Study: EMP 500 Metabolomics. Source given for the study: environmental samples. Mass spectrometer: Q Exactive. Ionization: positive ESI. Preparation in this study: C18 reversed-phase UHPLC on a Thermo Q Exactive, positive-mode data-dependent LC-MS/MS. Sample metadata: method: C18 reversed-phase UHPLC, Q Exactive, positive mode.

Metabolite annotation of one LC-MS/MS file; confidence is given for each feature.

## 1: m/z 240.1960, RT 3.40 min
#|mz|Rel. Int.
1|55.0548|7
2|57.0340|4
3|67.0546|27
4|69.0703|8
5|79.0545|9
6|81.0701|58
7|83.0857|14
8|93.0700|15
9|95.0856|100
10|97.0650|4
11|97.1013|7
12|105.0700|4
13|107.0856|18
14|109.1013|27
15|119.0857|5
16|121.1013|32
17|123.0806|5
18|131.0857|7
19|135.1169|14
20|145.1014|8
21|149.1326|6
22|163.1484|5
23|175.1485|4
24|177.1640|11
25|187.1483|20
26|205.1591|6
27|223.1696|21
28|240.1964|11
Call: Composition C14H26NO2+; not identified further.
Assigned peaks: 55.0548: C4H7+; 67.0546: C5H7+; 69.0703: C5H9+; 79.0545: C6H7+; 81.0701: C6H9+; 83.0857: C6H11+; 93.0700: C7H9+; 95.0856: C7H11+; 97.1013: C7H13+; 107.0856: C8H11+; 109.1013: C8H13+; 119.0857: C9H11+; 121.1013: C9H13+; 123.0806: C8H11O+; 131.0857: C10H11+; 135.1169: C10H15+; 145.1014: C11H13+ (loss of C3H13NO2); 149.1326: C11H17+ (loss of C3H9NO2); 163.1484: C12H19+ (loss of C2H7NO2); 177.1640: C13H21+ (loss of CH5NO2); 187.1483: C14H19+ (loss of 2 H2O + NH3); 205.1591: C14H21O+ (loss of H2O + NH3); 223.1696: C14H23O2+ (loss of NH3); 240.1964: precursor

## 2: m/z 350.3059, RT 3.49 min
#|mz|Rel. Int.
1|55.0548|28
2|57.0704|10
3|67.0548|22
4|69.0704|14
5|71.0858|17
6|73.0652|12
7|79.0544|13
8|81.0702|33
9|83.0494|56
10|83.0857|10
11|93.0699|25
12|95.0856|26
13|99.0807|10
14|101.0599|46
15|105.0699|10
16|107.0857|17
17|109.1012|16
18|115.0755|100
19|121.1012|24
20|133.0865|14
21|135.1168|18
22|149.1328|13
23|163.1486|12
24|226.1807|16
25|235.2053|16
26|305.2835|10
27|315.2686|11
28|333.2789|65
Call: Composition C22H40NO2+; not identified further.
Assigned peaks: 55.0548: C4H7+; 57.0704: C4H9+; 67.0548: C5H7+; 69.0704: C5H9+; 71.0858: C5H11+; 73.0652: C4H9O+; 79.0544: C6H7+; 81.0702: C6H9+; 83.0494: C5H7O+; 83.0857: C6H11+; 93.0699: C7H9+; 95.0856: C7H11+; 99.0807: C6H11O+; 101.0599: C5H9O2+; 105.0699: C8H9+; 107.0857: C8H11+; 109.1012: C8H13+; 115.0755: C6H11O2+; 121.1012: C9H13+; 135.1168: C10H15+; 149.1328: C11H17+; 163.1486: C12H19+; 226.1807: C13H24NO2+; 235.2053: C16H27O+; 305.2835: C21H37O+ (loss of CH3NO); 315.2686: C22H35O+ (loss of H2O + NH3); 333.2789: C22H37O2+ (loss of NH3)

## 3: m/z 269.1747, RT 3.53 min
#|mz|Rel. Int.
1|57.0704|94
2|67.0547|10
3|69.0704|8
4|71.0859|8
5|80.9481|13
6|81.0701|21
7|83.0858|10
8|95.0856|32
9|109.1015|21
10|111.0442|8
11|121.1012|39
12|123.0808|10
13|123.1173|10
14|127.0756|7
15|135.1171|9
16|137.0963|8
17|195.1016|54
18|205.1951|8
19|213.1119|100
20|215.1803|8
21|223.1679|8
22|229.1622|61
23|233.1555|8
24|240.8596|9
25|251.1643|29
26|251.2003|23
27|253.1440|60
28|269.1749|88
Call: Composition C15H25O4+; not identified further.
Assigned peaks: 57.0704: C4H9+; 67.0547: C5H7+; 69.0704: C5H9+; 71.0859: C5H11+; 81.0701: C6H9+; 83.0858: C6H11+; 95.0856: C7H11+; 109.1015: C8H13+; 111.0442: C6H7O2+; 121.1012: C9H13+; 123.0808: C8H11O+; 123.1173: C9H15+; 127.0756: C7H11O2+; 135.1171: C10H15+; 137.0963: C9H13O+; 195.1016: C11H15O3+ (loss of C4H10O); 213.1119: C11H17O4+ (loss of C4H8); 251.1643: C15H23O3+ (loss of H2O); 253.1440: C14H21O4+ (loss of CH4); 269.1749: precursor

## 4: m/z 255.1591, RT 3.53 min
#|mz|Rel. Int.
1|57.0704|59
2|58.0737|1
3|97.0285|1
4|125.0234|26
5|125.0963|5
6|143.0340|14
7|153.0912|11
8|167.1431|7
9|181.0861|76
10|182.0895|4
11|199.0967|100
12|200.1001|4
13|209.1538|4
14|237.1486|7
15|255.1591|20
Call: C14H23O4+; most likely C14H22O4 as [M+H]+. No structure assigned.
Assigned peaks: 57.0704: C4H9+; 125.0234: C6H5O3+; 125.0963: C8H13O+; 143.0340: C6H7O4+; 153.0912: C9H13O2+; 167.1431: C11H19O+ (loss of C3H4O3); 181.0861: C10H13O3+ (loss of C4H10O); 199.0967: C10H15O4+ (loss of C4H8); 237.1486: C14H21O3+ (loss of H2O); 255.1591: precursor
Chance of each structure for C14H22O4 [M+H]+: 0.04 ditert-butyl (2Z,4E)-hexa-2,4-dienedioate, CC(C)(C)OC(=O)C=CC=CC(=O)OC(C)(C)C; 0.04 2,4-ditert-butylhexa-2,4-dienedioic acid, CC(C)(C)C(=CC(=O)O)C=C(C(=O)O)C(C)(C)C; 0.04 CC(C)COC(=O)C=CC=CC(=O)OCC(C)C (in silico); 0.88 something else

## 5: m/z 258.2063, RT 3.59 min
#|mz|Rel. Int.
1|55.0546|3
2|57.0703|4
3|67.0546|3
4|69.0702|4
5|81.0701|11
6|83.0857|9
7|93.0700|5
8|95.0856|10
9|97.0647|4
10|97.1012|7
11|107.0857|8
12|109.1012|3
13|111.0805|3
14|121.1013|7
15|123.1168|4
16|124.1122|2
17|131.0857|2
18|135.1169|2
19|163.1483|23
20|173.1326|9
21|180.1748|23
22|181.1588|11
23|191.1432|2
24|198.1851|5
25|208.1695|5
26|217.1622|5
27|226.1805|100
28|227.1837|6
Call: C14H28NO3+; most likely C14H27NO3 as [M+H]+. No structure assigned. Class: Fatty Acyls.
Assigned peaks: 57.0703: C4H9+; 81.0701: C6H9+; 83.0857: C6H11+; 93.0700: C7H9+; 95.0856: C7H11+; 97.1012: C7H13+; 107.0857: C8H11+; 121.1013: C9H13+; 163.1483: C12H19+ (loss of C2H9NO3); 173.1326: C13H17+ (loss of CH11NO3); 180.1748: C12H22N+ (loss of C2H6O3); 181.1588: C12H21O+ (loss of C2H7NO2); 198.1851: C12H24NO+ (loss of C2H4O2); 208.1695: C13H22NO+ (loss of CH6O2); 226.1805: C13H24NO2+ (loss of CH4O)
Chance of each structure for C14H27NO3 [M+H]+: 0.09 COC(=O)CCCCCCCCCCCC(N)=O (in silico); 0.03 14-amino-14-oxotetradecanoic acid, NC(=O)CCCCCCCCCCCCC(=O)O (in silico); 0.88 something else

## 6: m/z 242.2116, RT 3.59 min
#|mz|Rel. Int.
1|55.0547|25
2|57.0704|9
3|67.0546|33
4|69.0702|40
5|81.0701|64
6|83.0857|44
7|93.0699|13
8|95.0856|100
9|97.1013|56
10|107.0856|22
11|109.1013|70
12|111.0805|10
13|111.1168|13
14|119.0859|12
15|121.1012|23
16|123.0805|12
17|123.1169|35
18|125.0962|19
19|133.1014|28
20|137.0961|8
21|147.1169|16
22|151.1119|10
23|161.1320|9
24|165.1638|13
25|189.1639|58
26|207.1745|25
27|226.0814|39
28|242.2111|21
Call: Composition C14H28NO2+; not identified further.
Assigned peaks: 55.0547: C4H7+; 57.0704: C4H9+; 67.0546: C5H7+; 69.0702: C5H9+; 81.0701: C6H9+; 83.0857: C6H11+; 93.0699: C7H9+; 95.0856: C7H11+; 97.1013: C7H13+; 107.0856: C8H11+; 109.1013: C8H13+; 111.0805: C7H11O+; 111.1168: C8H15+; 119.0859: C9H11+; 121.1012: C9H13+; 123.0805: C8H11O+; 123.1169: C9H15+; 125.0962: C8H13O+; 133.1014: C10H13+; 147.1169: C11H15+ (loss of C3H13NO2); 161.1320: C12H17+ (loss of C2H11NO2); 165.1638: C12H21+ (loss of C2H7NO2); 189.1639: C14H21+ (loss of 2 H2O + NH3); 207.1745: C14H23O+ (loss of H2O + NH3); 242.2111: precursor

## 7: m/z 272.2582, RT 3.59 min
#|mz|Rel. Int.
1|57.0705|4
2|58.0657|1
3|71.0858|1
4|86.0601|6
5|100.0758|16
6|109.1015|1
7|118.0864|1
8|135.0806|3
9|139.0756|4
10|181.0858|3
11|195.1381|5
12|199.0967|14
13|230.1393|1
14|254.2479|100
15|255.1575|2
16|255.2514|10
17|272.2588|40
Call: C16H34NO2+; most likely C16H33NO2 as [M+H]+. No structure assigned.
Assigned peaks: 86.0601: C4H8NO+; 100.0758: C5H10NO+; 254.2479: C16H32NO+ (loss of H2O); 272.2588: precursor
Chance of each structure for C16H33NO2 [M+H]+: 0.11 CCCCCCCCCCCCN1CCOC(O)C1 (in silico); 0.89 something else

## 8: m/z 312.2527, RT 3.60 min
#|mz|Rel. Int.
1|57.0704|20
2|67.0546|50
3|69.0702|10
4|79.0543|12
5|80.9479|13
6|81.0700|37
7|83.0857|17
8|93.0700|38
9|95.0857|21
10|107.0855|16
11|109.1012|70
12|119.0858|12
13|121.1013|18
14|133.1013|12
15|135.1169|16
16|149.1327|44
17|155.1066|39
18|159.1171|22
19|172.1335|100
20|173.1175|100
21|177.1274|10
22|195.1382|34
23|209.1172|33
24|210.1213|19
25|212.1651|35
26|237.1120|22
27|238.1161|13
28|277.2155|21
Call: Composition C18H34NO3+; not identified further.
Assigned peaks: 57.0704: C4H9+; 67.0546: C5H7+; 69.0702: C5H9+; 79.0543: C6H7+; 81.0700: C6H9+; 83.0857: C6H11+; 93.0700: C7H9+; 95.0857: C7H11+; 107.0855: C8H11+; 109.1012: C8H13+; 119.0858: C9H11+; 121.1013: C9H13+; 133.1013: C10H13+; 135.1169: C10H15+; 149.1327: C11H17+; 155.1066: C9H15O2+; 159.1171: C12H15+; 172.1335: C9H18NO2+; 173.1175: C9H17O3+; 195.1382: C12H19O2+; 212.1651: C12H22NO2+; 277.2155: C18H29O2+ (loss of H2O + NH3)

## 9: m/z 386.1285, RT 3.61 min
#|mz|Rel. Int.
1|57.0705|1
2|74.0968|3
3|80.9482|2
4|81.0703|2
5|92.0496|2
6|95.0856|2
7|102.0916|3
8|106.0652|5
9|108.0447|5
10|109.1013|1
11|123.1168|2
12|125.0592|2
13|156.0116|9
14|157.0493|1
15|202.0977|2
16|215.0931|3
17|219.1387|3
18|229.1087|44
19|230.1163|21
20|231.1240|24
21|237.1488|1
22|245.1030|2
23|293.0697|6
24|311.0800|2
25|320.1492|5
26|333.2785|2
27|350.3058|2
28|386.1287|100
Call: C18H20N5O3S+; most likely C18H19N5O3S as [M+H]+. No structure assigned. Class: Benzene and substituted derivatives.
Assigned peaks: 74.0968: C4H12N+; 81.0703: C6H9+; 92.0496: C6H6N+; 95.0856: C7H11+; 102.0916: C5H12NO+; 106.0652: C7H8N+; 108.0447: C6H6NO+; 123.1168: C9H15+; 125.0592: C7H9O2+; 156.0116: C6H6NO2S+; 202.0977: C11H12N3O+; 215.0931: C11H11N4O+; 229.1087: C12H13N4O+; 230.1163: C12H14N4O+•; 231.1240: C12H15N4O+; 245.1030: C12H13N4O2+; 293.0697: C12H13N4O3S+ (loss of C6H7N); 386.1287: precursor
Chance of each structure for C18H19N5O3S [M+H]+: 0.11 Nc1ccc(S(=O)(=O)Nc2nc3ccccc3nc2N2CCOCC2)cc1; 0.89 something else

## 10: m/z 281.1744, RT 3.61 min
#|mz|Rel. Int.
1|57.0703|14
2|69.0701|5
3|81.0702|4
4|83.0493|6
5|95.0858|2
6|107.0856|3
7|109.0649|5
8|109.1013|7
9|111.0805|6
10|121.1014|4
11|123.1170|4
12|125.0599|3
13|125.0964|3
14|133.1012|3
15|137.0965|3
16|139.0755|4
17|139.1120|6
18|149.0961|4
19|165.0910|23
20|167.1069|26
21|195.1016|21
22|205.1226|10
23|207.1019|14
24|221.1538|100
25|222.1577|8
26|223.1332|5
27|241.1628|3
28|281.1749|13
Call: C16H25O4+; most likely C16H24O4 as [M+H]+. No structure assigned.
Assigned peaks: 57.0703: C4H9+; 69.0701: C5H9+; 83.0493: C5H7O+; 109.0649: C7H9O+; 109.1013: C8H13+; 111.0805: C7H11O+; 121.1014: C9H13+; 123.1170: C9H15+; 139.1120: C9H15O+; 165.0910: C10H13O2+; 167.1069: C10H15O2+; 195.1016: C11H15O3+ (loss of C5H10O); 205.1226: C13H17O2+ (loss of C3H8O2); 207.1019: C12H15O3+ (loss of C4H10O); 221.1538: C14H21O2+ (loss of C2H4O2); 223.1332: C13H19O3+ (loss of C3H6O); 281.1749: precursor

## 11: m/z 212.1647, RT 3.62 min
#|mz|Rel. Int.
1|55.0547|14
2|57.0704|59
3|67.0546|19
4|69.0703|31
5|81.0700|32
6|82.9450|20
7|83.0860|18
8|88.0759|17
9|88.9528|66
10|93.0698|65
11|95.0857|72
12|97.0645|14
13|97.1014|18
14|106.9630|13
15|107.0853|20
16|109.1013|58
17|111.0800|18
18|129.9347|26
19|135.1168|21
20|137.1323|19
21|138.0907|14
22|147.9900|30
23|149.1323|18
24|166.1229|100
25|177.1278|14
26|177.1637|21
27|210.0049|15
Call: Composition C12H22NO2+; not identified further.
Assigned peaks: 55.0547: C4H7+; 57.0704: C4H9+; 67.0546: C5H7+; 69.0703: C5H9+; 81.0700: C6H9+; 83.0860: C6H11+; 93.0698: C7H9+; 95.0857: C7H11+; 97.0645: C6H9O+; 97.1014: C7H13+; 107.0853: C8H11+; 109.1013: C8H13+; 111.0800: C7H11O+; 135.1168: C10H15+ (loss of C2H7NO2); 137.1323: C10H17+ (loss of C2H5NO2); 149.1323: C11H17+ (loss of CH5NO2); 166.1229: C10H16NO+ (loss of C2H6O); 177.1278: C12H17O+ (loss of H2O + NH3)

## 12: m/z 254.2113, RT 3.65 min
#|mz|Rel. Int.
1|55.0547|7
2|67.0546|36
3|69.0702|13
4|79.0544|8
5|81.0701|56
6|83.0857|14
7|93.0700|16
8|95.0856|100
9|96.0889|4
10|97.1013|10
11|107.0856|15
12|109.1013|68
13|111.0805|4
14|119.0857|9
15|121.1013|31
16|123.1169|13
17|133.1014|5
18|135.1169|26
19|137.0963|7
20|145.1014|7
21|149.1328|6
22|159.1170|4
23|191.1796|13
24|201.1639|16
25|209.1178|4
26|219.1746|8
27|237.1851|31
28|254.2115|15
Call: Composition C15H28NO2+; not identified further.
Assigned peaks: 55.0547: C4H7+; 67.0546: C5H7+; 69.0702: C5H9+; 79.0544: C6H7+; 81.0701: C6H9+; 83.0857: C6H11+; 93.0700: C7H9+; 95.0856: C7H11+; 97.1013: C7H13+; 107.0856: C8H11+; 109.1013: C8H13+; 111.0805: C7H11O+; 119.0857: C9H11+; 121.1013: C9H13+; 123.1169: C9H15+; 133.1014: C10H13+; 135.1169: C10H15+; 137.0963: C9H13O+; 149.1328: C11H17+; 159.1170: C12H15+ (loss of C3H13NO2); 191.1796: C14H23+ (loss of CH5NO2); 201.1639: C15H21+ (loss of 2 H2O + NH3); 219.1746: C15H23O+ (loss of H2O + NH3); 237.1851: C15H25O2+ (loss of NH3); 254.2115: precursor

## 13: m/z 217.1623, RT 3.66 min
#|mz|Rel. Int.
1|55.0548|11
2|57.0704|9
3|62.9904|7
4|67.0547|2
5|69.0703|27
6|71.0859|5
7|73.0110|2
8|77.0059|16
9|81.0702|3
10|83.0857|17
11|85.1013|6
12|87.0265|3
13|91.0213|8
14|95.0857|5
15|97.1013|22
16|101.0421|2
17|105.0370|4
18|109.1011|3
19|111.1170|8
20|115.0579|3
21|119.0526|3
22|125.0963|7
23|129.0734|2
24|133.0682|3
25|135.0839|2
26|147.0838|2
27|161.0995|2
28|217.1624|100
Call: C12H25OS+; most likely C12H24OS as [M+H]+. No structure assigned.
Assigned peaks: 55.0548: C4H7+; 57.0704: C4H9+; 62.9904: CH3OS+; 67.0547: C5H7+; 69.0703: C5H9+; 71.0859: C5H11+; 73.0110: C3H5S+; 77.0059: C2H5OS+; 81.0702: C6H9+; 83.0857: C6H11+; 85.1013: C6H13+; 87.0265: C4H7S+; 91.0213: C3H7OS+; 95.0857: C7H11+; 97.1013: C7H13+; 101.0421: C5H9S+; 105.0370: C4H9OS+; 109.1011: C8H13+; 111.1170: C8H15+; 115.0579: C6H11S+; 119.0526: C5H11OS+ (loss of C7H14); 125.0963: C8H13O+ (loss of C4H12S); 129.0734: C7H13S+ (loss of C5H12O); 133.0682: C6H13OS+ (loss of C6H12); 135.0839: C6H15OS+ (loss of C6H10); 147.0838: C7H15OS+ (loss of C5H10); 161.0995: C8H17OS+ (loss of C4H8); 217.1624: precursor
Chance of each structure for C12H24OS [M+H]+: 0.10 CCCCCCCCCCCC=S=O (in silico); 0.90 something else

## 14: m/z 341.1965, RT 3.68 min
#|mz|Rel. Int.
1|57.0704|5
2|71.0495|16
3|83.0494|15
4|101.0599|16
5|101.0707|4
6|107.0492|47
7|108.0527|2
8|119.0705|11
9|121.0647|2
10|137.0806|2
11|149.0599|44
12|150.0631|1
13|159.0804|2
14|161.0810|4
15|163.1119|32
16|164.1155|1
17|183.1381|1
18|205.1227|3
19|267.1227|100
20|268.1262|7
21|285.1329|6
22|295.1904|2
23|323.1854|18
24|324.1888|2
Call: Composition C18H29O6+; not identified further. Class: Benzene and substituted derivatives.
Assigned peaks: 57.0704: C4H9+; 71.0495: C4H7O+; 83.0494: C5H7O+; 101.0599: C5H9O2+; 107.0492: C7H7O+; 119.0705: C5H11O3+; 149.0599: C9H9O2+; 163.1119: C11H15O+; 267.1227: C14H19O5+ (loss of C4H10O); 285.1329: C14H21O6+ (loss of C4H8); 323.1854: C18H27O5+ (loss of H2O)

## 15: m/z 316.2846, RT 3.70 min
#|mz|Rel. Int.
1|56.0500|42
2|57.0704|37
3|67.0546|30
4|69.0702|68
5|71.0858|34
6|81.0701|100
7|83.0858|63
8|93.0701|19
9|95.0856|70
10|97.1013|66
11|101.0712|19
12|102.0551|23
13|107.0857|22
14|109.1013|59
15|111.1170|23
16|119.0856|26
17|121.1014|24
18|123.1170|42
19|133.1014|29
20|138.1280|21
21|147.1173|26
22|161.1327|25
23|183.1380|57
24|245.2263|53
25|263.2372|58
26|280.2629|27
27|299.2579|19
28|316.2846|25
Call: Composition C18H38NO3+; not identified further.
Assigned peaks: 57.0704: C4H9+; 67.0546: C5H7+; 69.0702: C5H9+; 71.0858: C5H11+; 81.0701: C6H9+; 83.0858: C6H11+; 93.0701: C7H9+; 95.0856: C7H11+; 97.1013: C7H13+; 107.0857: C8H11+; 109.1013: C8H13+; 111.1170: C8H15+; 119.0856: C9H11+; 121.1014: C9H13+; 123.1170: C9H15+; 133.1014: C10H13+; 147.1173: C11H15+; 161.1327: C12H17+; 245.2263: C18H29+ (loss of H9NO3); 263.2372: C18H31O+ (loss of 2 H2O + NH3); 280.2629: C18H34NO+ (loss of 2 H2O); 299.2579: C18H35O3+ (loss of NH3); 316.2846: precursor

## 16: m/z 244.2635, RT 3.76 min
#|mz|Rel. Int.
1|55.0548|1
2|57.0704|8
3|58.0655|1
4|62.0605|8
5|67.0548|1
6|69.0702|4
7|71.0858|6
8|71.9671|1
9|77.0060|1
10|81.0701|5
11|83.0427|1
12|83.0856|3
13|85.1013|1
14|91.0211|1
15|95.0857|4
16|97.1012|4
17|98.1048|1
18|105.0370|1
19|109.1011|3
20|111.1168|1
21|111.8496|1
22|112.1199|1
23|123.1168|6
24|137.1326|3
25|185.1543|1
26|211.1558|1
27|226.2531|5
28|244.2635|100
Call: C15H34NO+; most likely C15H33NO as [M+H]+. No structure assigned.
Assigned peaks: 55.0548: C4H7+; 57.0704: C4H9+; 58.0655: C3H8N+; 62.0605: C2H8NO+; 67.0548: C5H7+; 69.0702: C5H9+; 71.0858: C5H11+; 81.0701: C6H9+; 83.0856: C6H11+; 85.1013: C6H13+; 95.0857: C7H11+; 97.1012: C7H13+; 109.1011: C8H13+; 111.1168: C8H15+; 123.1168: C9H15+; 226.2531: C15H32N+ (loss of H2O); 244.2635: precursor

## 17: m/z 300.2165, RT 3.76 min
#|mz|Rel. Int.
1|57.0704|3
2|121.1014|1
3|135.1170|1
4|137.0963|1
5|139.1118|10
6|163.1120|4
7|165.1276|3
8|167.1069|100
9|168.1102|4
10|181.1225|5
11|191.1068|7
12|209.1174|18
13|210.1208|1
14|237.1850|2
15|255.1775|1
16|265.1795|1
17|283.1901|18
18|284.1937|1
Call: C16H30NO4+; most likely C16H26O4 as [M+NH4]+. No structure assigned.
Assigned peaks: 139.1118: C9H15O+; 167.1069: C10H15O2+; 181.1225: C11H17O2+; 283.1901: C16H27O4+ (loss of NH3)

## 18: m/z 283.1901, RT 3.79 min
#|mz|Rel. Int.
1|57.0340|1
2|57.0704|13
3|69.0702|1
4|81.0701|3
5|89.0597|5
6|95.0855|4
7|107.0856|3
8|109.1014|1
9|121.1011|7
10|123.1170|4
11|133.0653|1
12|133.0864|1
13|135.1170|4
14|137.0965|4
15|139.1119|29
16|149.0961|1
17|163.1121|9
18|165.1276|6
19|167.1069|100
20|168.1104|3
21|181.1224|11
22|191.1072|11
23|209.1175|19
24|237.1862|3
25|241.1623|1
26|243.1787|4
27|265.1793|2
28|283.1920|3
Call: Composition C16H27O4+; not identified further.
Assigned peaks: 57.0704: C4H9+; 95.0855: C7H11+; 121.1011: C9H13+; 135.1170: C10H15+; 137.0965: C9H13O+; 139.1119: C9H15O+; 163.1121: C11H15O+; 165.1276: C11H17O+; 167.1069: C10H15O2+; 181.1224: C11H17O2+; 209.1175: C12H17O3+ (loss of C4H10O); 283.1920: precursor

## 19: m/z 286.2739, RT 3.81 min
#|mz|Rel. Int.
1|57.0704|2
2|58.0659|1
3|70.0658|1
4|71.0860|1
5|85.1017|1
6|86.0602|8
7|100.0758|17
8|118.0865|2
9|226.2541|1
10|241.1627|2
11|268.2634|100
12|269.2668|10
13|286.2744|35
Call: C17H36NO2+; most likely C17H35NO2 as [M+H]+. No structure assigned.
Assigned peaks: 86.0602: C4H8NO+; 100.0758: C5H10NO+; 268.2634: C17H34NO+ (loss of H2O); 286.2744: precursor

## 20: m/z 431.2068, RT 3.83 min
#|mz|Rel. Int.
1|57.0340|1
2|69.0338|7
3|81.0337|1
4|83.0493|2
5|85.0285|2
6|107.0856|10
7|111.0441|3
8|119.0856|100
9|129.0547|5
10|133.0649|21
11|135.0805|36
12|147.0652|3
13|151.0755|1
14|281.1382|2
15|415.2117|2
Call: Tentative composition C24H31O7+.
Assigned peaks: 69.0338: C4H5O+; 107.0856: C8H11+; 119.0856: C9H11+; 129.0547: C6H9O3+; 133.0649: C9H9O+; 135.0805: C9H11O+
